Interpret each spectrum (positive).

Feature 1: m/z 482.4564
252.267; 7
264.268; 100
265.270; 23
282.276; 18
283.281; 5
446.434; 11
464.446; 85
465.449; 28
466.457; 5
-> Peaks explained: 464.446 C30H58NO2+, 282.276 C18H36NO+, 264.268 C18H34N+. [M+H]+ of Cer 18:1;O2/12:0, C30H59NO3 (rule-based lipid annotation). It comes off at 8.8 min.

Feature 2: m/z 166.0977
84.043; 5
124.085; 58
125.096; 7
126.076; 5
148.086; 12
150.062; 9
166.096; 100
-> Ion C8H12N3O+, likely [M+H]+ of C8H11N3O; structure open. Estimated probability 0.94. It comes off at 8.3 min.
Candidates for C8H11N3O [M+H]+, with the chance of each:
  N-(4,6-dimethylpyrimidin-2-yl)acetamide, CC(=O)Nc1nc(C)cc(C)n1 (5%)
  N-(2,5-dimethylpyrimidin-4-yl)acetamide, CC(=O)Nc1nc(C)ncc1C (in silico) (5%)
  something else (90%)

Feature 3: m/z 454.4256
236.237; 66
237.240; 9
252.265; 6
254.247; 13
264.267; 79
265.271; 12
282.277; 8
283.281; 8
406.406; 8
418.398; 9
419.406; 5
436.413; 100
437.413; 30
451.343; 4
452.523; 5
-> ceramide; Cer 28:1;O2; C28H55NO3; [M+H]+. It comes off at 8.3 min.

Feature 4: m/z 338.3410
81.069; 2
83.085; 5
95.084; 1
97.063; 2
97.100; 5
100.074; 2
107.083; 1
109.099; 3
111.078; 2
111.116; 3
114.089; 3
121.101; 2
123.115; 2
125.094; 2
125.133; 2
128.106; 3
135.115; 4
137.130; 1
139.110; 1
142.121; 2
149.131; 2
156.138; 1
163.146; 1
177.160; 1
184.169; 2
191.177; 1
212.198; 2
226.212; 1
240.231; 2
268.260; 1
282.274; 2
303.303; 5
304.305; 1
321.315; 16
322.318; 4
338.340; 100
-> C22H43NO, seen as [M+H]+: FA 22:1 amide. It comes off at 8.4 min.

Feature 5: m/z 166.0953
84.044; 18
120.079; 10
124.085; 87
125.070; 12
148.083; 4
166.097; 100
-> Ion C8H12N3O+, likely [M+H]+ of C8H11N3O; structure open. Estimated probability 1.00. It comes off at 8.4 min.
Candidates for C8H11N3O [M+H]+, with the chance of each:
  CC(=O)Nc1cnc(C)nc1C (in silico) (7%)
  N-(2,5-dimethylpyrimidin-4-yl)acetamide, CC(=O)Nc1nc(C)ncc1C (in silico) (7%)
  N-(4,6-dimethylpyrimidin-2-yl)acetamide, CC(=O)Nc1nc(C)cc(C)n1 (6%)
  1-(4,6-dimethyl-1,3,5-triazin-2-yl)propan-2-one, CC(=O)Cc1nc(C)nc(C)n1 (6%)
  N-(2,6-dimethylpyrimidin-4-yl)acetamide, CC(=O)Nc1cc(C)nc(C)n1 (in silico) (3%)
  something else (71%)

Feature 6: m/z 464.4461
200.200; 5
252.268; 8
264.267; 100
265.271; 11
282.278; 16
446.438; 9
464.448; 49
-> Ion formula C30H58NO2+; adduct and structure open. Estimated probability 0.98. It comes off at 8.8 min.

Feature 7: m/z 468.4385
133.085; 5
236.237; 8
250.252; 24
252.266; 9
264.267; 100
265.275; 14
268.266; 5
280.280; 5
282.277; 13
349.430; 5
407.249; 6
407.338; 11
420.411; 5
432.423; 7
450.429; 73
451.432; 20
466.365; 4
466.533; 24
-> Level 3: Cer 29:1;O2 | C29H57NO3 | [M+H]+. Only the total of carbons and double bonds is known. It comes off at 8.5 min.

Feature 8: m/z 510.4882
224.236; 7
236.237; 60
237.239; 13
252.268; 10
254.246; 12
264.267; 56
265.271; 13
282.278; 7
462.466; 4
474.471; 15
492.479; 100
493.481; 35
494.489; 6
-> Fragment formulas: 492.479 C32H62NO2+, 282.278 C18H36NO+, 264.267 C18H34N+, 254.246 C16H32NO+, 252.268 C17H34N+, 236.237 C16H30N+. [M+H]+ of Cer 32:1;O2, C32H63NO3 (rule-based lipid annotation). It comes off at 9.3 min.

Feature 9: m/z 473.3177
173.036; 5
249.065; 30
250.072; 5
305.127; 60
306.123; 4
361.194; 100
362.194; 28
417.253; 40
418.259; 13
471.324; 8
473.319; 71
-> Peaks explained: 417.253 C25H38O3P+, 361.194 C21H30O3P+, 305.127 C17H22O3P+, 249.065 C13H14O3P+. Ion C29H46O3P+, likely [M+H]+ of C29H45O3P; structure open. Estimated probability 0.92. It comes off at 8.4 min.
Candidates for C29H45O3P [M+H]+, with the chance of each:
  CC(C)(C)c1ccc(OP(C)(=O)Oc2ccc(C(C)(C)C)cc2C(C)(C)C)c(C(C)(C)C)c1 (25%)
  bis(2,4-ditert-butylphenyl) methyl phosphite, COP(Oc1ccc(C(C)(C)C)cc1C(C)(C)C)Oc1ccc(C(C)(C)C)cc1C(C)(C)C (14%)
  Cc1cc(C(C)(C)C)c(OP(O)Oc2ccc(C(C)(C)C)cc2C(C)(C)C)c(C(C)(C)C)c1 (11%)
  something else (50%)

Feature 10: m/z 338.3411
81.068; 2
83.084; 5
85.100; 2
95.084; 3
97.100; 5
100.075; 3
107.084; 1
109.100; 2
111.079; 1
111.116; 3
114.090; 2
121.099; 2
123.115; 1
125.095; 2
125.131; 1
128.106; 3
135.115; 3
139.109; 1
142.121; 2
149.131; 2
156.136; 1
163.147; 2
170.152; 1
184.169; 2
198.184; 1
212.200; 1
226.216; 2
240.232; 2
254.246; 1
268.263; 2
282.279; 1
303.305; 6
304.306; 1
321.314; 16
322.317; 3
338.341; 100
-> FA 22:1 amide, C22H43NO, [M+H]+ (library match). It comes off at 8.4 min.

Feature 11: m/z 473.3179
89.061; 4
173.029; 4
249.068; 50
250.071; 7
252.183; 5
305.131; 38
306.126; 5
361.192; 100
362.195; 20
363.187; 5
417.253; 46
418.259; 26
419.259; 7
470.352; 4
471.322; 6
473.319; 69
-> Ion C29H46O3P+, likely [M+H]+ of C29H45O3P; structure open. Estimated probability 0.91. It comes off at 8.3 min.
Candidates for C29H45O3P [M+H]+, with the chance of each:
  CC(C)(C)c1ccc(OP(C)(=O)Oc2ccc(C(C)(C)C)cc2C(C)(C)C)c(C(C)(C)C)c1 (25%)
  bis(2,4-ditert-butylphenyl) methyl phosphite, COP(Oc1ccc(C(C)(C)C)cc1C(C)(C)C)Oc1ccc(C(C)(C)C)cc1C(C)(C)C (14%)
  Cc1cc(C(C)(C)C)c(OP(O)Oc2ccc(C(C)(C)C)cc2C(C)(C)C)c(C(C)(C)C)c1 (11%)
  something else (50%)

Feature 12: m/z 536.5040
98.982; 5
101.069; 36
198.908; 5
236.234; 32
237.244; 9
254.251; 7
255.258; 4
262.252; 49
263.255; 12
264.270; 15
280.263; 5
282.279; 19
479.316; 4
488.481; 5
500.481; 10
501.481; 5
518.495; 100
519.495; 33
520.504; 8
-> Ion C34H66NO3+, likely [M+H]+ of C34H65NO3; structure open. Likely class: Sphingolipids. Estimated probability 0.94. It comes off at 9.4 min.

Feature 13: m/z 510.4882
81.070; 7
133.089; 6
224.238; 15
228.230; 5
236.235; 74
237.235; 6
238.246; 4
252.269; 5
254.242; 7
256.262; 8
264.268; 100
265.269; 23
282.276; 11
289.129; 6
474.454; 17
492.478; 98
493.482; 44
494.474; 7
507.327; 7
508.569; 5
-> Fragments are those of a ceramide. Mass fits Cer 32:1;O2, C32H63NO3, as [M+H]+. It comes off at 9.3 min.

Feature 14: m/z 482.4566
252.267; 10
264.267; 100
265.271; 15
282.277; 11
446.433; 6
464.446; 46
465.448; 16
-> Cer 18:1;O2/12:0, C30H59NO3, [M+H]+; ceramide by its class-specific fragments. It comes off at 8.8 min.

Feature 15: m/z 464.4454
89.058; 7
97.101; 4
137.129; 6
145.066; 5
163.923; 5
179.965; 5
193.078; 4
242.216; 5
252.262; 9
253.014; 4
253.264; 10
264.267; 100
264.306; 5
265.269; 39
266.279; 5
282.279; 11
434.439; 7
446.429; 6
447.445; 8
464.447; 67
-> Tentative composition C30H58NO2+. Likely class: Sphingolipids. Estimated probability 0.75. It comes off at 8.8 min.

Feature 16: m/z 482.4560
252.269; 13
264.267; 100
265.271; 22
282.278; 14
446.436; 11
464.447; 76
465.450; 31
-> Lipid: Cer 18:1;O2/12:0 (C30H59NO3, [M+H]+). It comes off at 8.8 min.

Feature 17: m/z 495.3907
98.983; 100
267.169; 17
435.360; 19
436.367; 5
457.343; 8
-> Unknown. It comes off at 8.8 min.

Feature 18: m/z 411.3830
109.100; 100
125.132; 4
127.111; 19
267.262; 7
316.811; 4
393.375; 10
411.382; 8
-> Peaks explained: 127.111 C8H15O+, 125.132 C9H17+, 109.100 C8H13+. Ion formula C26H51O3+; adduct and structure open. Estimated probability 1.00. It comes off at 8.4 min.

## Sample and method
Sample origin: Homo sapiens
Instrument: maXis impact HD
Preparation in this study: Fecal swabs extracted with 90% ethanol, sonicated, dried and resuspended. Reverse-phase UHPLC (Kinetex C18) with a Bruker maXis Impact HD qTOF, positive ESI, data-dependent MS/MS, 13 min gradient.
Extract: 90% ethanol-water
Method: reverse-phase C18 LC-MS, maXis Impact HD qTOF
Material: stool (fecal swab)
Project: American Gut Phase 1 - Metabolomics
